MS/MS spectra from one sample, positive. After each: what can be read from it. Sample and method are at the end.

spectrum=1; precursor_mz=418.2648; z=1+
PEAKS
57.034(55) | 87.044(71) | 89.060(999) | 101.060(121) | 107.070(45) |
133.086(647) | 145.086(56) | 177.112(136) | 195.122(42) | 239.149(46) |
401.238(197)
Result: Ion C17H40NO10+, likely [M+NH4]+ of C17H36O10; structure open. Likely class: Glycerolipids. Elutes at 2.2 min.
Candidates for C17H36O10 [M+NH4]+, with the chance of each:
  OCCOCCOCCOCCOCCOCC(O)COCCOCCO (in silico) 8%
  OCCOCCOCCOCCOCC(O)COCCOCCOCCO (in silico) 7%
  not listed 85%
Fragment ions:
  401.238: C17H37O10+ (loss of NH3)
  239.149: C10H23O6+
  195.122: C8H19O5+
  177.112: C8H17O4+
  145.086: C7H13O3+
  133.086: C6H13O3+
  107.070: C4H11O3+
  101.060: C5H9O2+
  89.060: C4H9O2+
  87.044: C4H7O2+
  57.034: C3H5O+

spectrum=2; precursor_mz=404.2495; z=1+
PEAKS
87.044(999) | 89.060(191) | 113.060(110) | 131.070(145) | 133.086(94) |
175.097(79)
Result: Composition C16H38NO10+; not identified further. This ion alone may not settle the call. Elutes at 2.2 min.
Fragment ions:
  175.097: C8H15O4+
  133.086: C6H13O3+
  131.070: C6H11O3+
  113.060: C6H9O2+
  89.060: C4H9O2+
  87.044: C4H7O2+

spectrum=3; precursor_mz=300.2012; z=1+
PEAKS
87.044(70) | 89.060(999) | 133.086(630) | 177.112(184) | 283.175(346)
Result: Hexaethylene glycol, OCCOCCOCCOCCOCCOCCO or a close isomer (C12H26O7, [M+NH4]+). Likely class: Organooxygen compounds. Elutes at 2.3 min.
Candidates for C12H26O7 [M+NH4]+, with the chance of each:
  Hexaethylene glycol, OCCOCCOCCOCCOCCOCCO 47%
  not listed 53%
Fragment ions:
  283.175: C12H27O7+ (loss of NH3)
  133.086: C6H13O3+
  89.060: C4H9O2+
  87.044: C4H7O2+

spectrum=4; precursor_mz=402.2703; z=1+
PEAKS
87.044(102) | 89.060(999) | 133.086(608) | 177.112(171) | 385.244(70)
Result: Ion C17H40NO9+, likely [M+NH4]+ of C17H36O9; structure open. Likely class: Organooxygen compounds. Elutes at 2.6 min.
Candidates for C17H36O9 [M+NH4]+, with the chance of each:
  COCCOCCOCCOCCOCCOCCOCCOCCO 23%
  OCCOCCOCCOCCCOCCOCCOCCOCCO (in silico) 6%
  OCCOCCOCCCOCCOCCOCCOCCOCCO (in silico) 3%
  not listed 68%
Fragment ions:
  385.244: C17H37O9+ (loss of NH3)
  177.112: C8H17O4+
  133.086: C6H13O3+
  89.060: C4H9O2+
  87.044: C4H7O2+

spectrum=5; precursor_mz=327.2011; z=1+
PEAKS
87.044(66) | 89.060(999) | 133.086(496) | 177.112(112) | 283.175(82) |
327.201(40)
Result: Composition C14H31O8+; not identified further. Likely class: Organooxygen compounds. Elutes at 1.9 min.
Fragment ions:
  327.201: C14H31O8+ precursor
  283.175: C12H27O7+ (loss of C2H4O)
  177.112: C8H17O4+
  133.086: C6H13O3+
  89.060: C4H9O2+
  87.044: C4H7O2+

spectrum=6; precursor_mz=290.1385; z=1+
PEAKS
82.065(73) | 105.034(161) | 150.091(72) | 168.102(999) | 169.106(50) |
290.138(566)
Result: C16H19NO4, seen as [M+H]+. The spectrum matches Benzoylecgonine, OC(=O)C1C(OC(=O)c2ccccc2)CC2CCC1N2C (MSI level 2). Belongs to Benzenoids / Benzene and substituted derivatives. Elutes at 2.5 min.
Fragment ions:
  290.138: C16H20NO4+ precursor
  168.102: C9H14NO2+ (piece *C1CC2CCC(C1C(=O)O)N2C)
  150.091: C9H12NO+
  105.034: C7H5O+ benzoyl
  82.065: C5H8N+

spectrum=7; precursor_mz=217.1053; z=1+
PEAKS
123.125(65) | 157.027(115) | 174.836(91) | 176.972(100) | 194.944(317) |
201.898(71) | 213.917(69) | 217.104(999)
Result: No confident match or formula. Elutes at 2.3 min.

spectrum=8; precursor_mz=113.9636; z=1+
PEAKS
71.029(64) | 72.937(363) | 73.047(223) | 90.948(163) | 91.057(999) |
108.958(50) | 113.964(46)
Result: No confident match or formula. Elutes at 2.3 min.

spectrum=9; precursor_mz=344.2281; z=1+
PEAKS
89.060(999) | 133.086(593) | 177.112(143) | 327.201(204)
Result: heptaethylene glycol, OCCOCCOCCOCCOCCOCCOCCO or a close isomer (C14H30O8, [M+NH4]+). Likely class: Organooxygen compounds. Elutes at 2.1 min.
Candidates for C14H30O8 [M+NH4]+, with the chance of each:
  heptaethylene glycol, OCCOCCOCCOCCOCCOCCOCCO 48%
  not listed 52%
Fragment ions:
  327.201: C14H31O8+ (loss of NH3)
  177.112: C8H17O4+
  133.086: C6H13O3+
  89.060: C4H9O2+

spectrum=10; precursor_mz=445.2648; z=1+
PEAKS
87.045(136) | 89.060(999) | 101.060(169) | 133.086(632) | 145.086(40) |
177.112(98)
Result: Ion C19H41O11+, likely [M+H]+ of C19H40O11; structure open. Likely class: Glycerolipids. Elutes at 2.4 min.
Fragment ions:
  177.112: C8H17O4+
  145.086: C7H13O3+
  133.086: C6H13O3+
  101.060: C5H9O2+
  89.060: C4H9O2+
  87.045: C4H7O2+

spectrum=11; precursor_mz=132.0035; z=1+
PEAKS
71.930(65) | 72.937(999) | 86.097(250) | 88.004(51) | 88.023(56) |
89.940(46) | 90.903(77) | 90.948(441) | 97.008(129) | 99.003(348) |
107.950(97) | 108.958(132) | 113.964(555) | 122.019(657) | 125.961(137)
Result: Not annotated. Elutes at 1.5 min.

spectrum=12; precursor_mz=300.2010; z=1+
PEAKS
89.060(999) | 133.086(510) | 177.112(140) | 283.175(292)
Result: Hexaethylene glycol, OCCOCCOCCOCCOCCOCCO or a close isomer (C12H26O7, [M+NH4]+). Likely class: Organooxygen compounds. Elutes at 1.4 min.
Candidates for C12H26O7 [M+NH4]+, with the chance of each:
  Hexaethylene glycol, OCCOCCOCCOCCOCCOCCO 47%
  not listed 53%
Fragment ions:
  283.175: C12H27O7+ (loss of NH3)
  133.086: C6H13O3+
  89.060: C4H9O2+

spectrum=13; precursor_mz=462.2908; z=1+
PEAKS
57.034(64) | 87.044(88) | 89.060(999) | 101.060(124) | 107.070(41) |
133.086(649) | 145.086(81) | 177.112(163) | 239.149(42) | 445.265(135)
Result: Level 3: related to the [M+NH4]+ ion of undecaethylene glycol, OCCOCCOCCOCCOCCOCCOCCOCCOCCOCCOCCO, with -C3H6O (-58.0419 Da). Ion C19H44NO11+, neutral C19H40O11. The link is tentative. Elutes at 2.4 min.
Fragment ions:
  445.265: C19H41O11+ (loss of NH3)
  177.112: C8H17O4+
  133.086: C6H13O3+
  89.060: C4H9O2+
  87.044: C4H7O2+

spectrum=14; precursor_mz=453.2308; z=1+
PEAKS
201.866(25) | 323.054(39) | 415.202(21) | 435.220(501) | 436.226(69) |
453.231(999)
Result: Unassigned. Elutes at 2.5 min.

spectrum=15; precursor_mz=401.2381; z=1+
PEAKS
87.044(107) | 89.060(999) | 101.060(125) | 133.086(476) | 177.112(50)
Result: Ion C17H37O10+, likely [M+H]+ of C17H36O10; structure open. Elutes at 2.2 min.
Candidates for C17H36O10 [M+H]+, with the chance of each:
  OCCOCCOCCOCCOCC(O)COCCOCCOCCO (in silico) 8%
  OCCOCCOCCOCCOCC(CO)OCCOCCOCCO (in silico) 3%
  not listed 89%
Fragment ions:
  177.112: C8H17O4+
  133.086: C6H13O3+
  101.060: C5H9O2+
  89.060: C4H9O2+
  87.044: C4H7O2+

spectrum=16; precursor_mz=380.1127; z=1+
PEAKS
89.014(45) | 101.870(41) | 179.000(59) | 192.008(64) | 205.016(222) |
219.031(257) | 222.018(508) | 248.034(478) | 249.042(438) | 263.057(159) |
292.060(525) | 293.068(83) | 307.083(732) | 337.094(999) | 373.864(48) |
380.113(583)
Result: Level 4: C21H18NO6+. Elutes at 2.1 min.
Fragment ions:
  380.113: C21H18NO6+ precursor
  337.094: C19H15NO5+•
  307.083: C18H13NO4+•
  292.060: C17H10NO4+ (loss of C4H8O2)
  263.057: C16H9NO3+•

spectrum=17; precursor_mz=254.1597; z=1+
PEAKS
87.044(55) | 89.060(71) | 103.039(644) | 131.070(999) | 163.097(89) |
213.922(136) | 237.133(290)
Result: Composition C10H24NO6+; not identified further. Likely class: Carboxylic acids and derivatives. Elutes at 2.2 min.
Fragment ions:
  237.133: C10H21O6+ (loss of NH3)
  163.097: C7H15O4+ (loss of C3H9NO2)
  131.070: C6H11O3+
  103.039: C4H7O3+
  89.060: C4H9O2+
  87.044: C4H7O2+

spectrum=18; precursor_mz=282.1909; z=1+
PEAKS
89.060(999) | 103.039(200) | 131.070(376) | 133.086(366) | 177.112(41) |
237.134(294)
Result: Composition C12H28NO6+; not identified further. Likely class: Organooxygen compounds. Elutes at 2.2 min.
Fragment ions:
  237.134: C10H21O6+ (loss of C2H7N)
  177.112: C8H17O4+
  133.086: C6H13O3+
  131.070: C6H11O3+
  103.039: C4H7O3+
  89.060: C4H9O2+

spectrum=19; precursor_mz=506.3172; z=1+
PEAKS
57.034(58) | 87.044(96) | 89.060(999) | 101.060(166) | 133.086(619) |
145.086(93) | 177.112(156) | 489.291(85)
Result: Level 3: related to the [M+NH4]+ ion of undecaethylene glycol, OCCOCCOCCOCCOCCOCCOCCOCCOCCOCCOCCO, with -CH2 (-14.0157 Da). That gives C21H44O12 ([M+NH4]+). Most simply one CH2 fewer (demethylated form or lower homolog), position undetermined. The formula is firmer than the structure. Elutes at 2.6 min.
Fragment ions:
  489.291: C21H45O12+ (loss of NH3)
  177.112: C8H17O4+
  133.086: C6H13O3+
  89.060: C4H9O2+
  87.044: C4H7O2+

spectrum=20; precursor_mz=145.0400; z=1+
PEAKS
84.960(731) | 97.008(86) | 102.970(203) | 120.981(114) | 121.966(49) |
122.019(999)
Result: Unknown. Elutes at 1.6 min.

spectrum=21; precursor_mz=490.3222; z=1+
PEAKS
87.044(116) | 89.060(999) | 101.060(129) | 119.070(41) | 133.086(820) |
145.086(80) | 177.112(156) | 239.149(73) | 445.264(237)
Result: Composition C21H48NO11+; not identified further. Elutes at 2.4 min.
Fragment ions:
  445.264: C19H41O11+ (loss of C2H7N)
  239.149: C10H23O6+
  177.112: C8H17O4+
  145.086: C7H13O3+
  133.086: C6H13O3+
  119.070: C5H11O3+
  101.060: C5H9O2+
  89.060: C4H9O2+
  87.044: C4H7O2+

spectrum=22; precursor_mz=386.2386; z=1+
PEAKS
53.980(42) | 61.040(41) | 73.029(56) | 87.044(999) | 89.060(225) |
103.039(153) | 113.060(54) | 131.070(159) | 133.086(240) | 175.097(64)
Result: Ion C16H36NO9+, likely [M+NH4]+ of C16H32O9; structure open. Elutes at 2.2 min.
Candidates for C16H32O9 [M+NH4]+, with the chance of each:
  CC(=O)OCCOCCOCCOCCOCCOCCOCCO (in silico) 7%
  COC(=O)CCOCCOCCOCCOCCOCCOCCO 3%
  not listed 90%
Fragment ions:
  175.097: C8H15O4+
  133.086: C6H13O3+
  131.070: C6H11O3+
  113.060: C6H9O2+
  103.039: C4H7O3+
  89.060: C4H9O2+
  87.044: C4H7O2+
  73.029: C3H5O2+

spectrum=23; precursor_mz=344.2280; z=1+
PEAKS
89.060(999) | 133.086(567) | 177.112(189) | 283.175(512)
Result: heptaethylene glycol, OCCOCCOCCOCCOCCOCCOCCO or a close isomer (C14H30O8, [M+NH4]+). Likely class: Organooxygen compounds. Elutes at 1.4 min.
Candidates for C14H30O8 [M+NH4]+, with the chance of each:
  heptaethylene glycol, OCCOCCOCCOCCOCCOCCOCCO 46%
  not listed 54%
Fragment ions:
  283.175: C12H27O7+ (loss of C2H7NO)
  177.112: C8H17O4+
  133.086: C6H13O3+
  89.060: C4H9O2+

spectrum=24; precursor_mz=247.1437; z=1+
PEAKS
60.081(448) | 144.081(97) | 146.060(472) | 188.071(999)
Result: [M+H]+, C14H18N2O2, C[N+](C)(C)C(Cc1c[nH]c2ccccc12)C(=O)[O-], Hypaphorine [level 2]. Compound class: Carboxylic acids and derivatives. Elutes at 1.5 min.
Fragment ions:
  188.071: C11H10NO2+ (loss of C3H9N)
  146.060: C9H8NO+
  144.081: C10H10N+
  60.081: C3H10N+ protonated trimethylamine

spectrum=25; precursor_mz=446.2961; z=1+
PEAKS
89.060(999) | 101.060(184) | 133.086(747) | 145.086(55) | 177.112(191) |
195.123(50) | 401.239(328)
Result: Ion C19H44NO10+, likely [M+NH4]+ of C19H40O10; structure open. Elutes at 2.2 min.
Fragment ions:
  401.239: C17H37O10+ (loss of C2H7N)
  195.123: C8H19O5+
  177.112: C8H17O4+
  145.086: C7H13O3+
  133.086: C6H13O3+
  101.060: C5H9O2+
  89.060: C4H9O2+

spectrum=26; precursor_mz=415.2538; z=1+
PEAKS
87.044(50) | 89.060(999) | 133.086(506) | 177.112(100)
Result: Formula C18H38O10, ion [M+H]+. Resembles Nonaethylene glycol (OCCOCCOCCOCCOCCOCCOCCOCCOCCO) but not peak for peak; possibly an isomer. (Organooxygen compounds). Elutes at 2.5 min.
Fragment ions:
  177.112: C8H17O4+
  133.086: C6H13O3+
  89.060: C4H9O2+
  87.044: C4H7O2+

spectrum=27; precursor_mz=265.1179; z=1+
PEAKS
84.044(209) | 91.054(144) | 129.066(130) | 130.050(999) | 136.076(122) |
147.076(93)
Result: Putatively Phenylacetylglutamine (C13H16N2O4, [M+H]+): C(O)(Cc1ccccc1)=NC(CCC(=N)O)C(=O)O. Compound class: Carboxylic acids and derivatives. Elutes at 1.6 min.
Fragment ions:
  147.076: C5H11N2O3+
  136.076: C8H10NO+ (piece *N=C(O)Cc1ccccc1)
  130.050: C5H8NO3+ (piece *C(CCC(=N)O)C(=O)O)
  129.066: C5H9N2O2+
  91.054: C7H7+ benzyl/tropylium
  84.044: C4H6NO+

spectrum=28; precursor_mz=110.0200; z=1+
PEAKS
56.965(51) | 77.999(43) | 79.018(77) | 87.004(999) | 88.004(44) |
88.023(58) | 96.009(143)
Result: Unknown. Elutes at 2.1 min.

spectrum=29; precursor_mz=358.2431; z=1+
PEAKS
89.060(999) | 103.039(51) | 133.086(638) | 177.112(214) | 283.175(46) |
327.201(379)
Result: Ion C15H36NO8+, likely [M+NH4]+ of C15H32O8; structure open. Likely class: Organooxygen compounds. Elutes at 2.0 min.
Candidates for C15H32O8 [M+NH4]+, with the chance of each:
  COCCOCCOCCOCCOCCOCCOCCO 30%
  OCCCOCCOCCOCCOCCOCCOCCO 19%
  CC(O)COCCOCCOCCOCCOCCOCCO 17%
  CC(CO)OCCOCCOCCOCCOCCOCCO (in silico) 3%
  not listed 31%
Fragment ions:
  327.201: C14H31O8+ (loss of CH5N)
  283.175: C12H27O7+ (loss of C3H9NO)
  177.112: C8H17O4+
  133.086: C6H13O3+
  103.039: C4H7O3+
  89.060: C4H9O2+

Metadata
Organism: Homo sapiens
Instrument: Q Exactive
Preparation in this study: DDA LC-MS/MS on Q Exactive; plasma (NIST SRM 1950) alone or spiked with PEG or swab extract.
Treatment: spiked with polyethylene glycol
Material: plasma (NIST SRM 1950)
Method: DDA, Q Exactive
Dataset: KendrickMassFilter EvaluationDataset PUBLIC
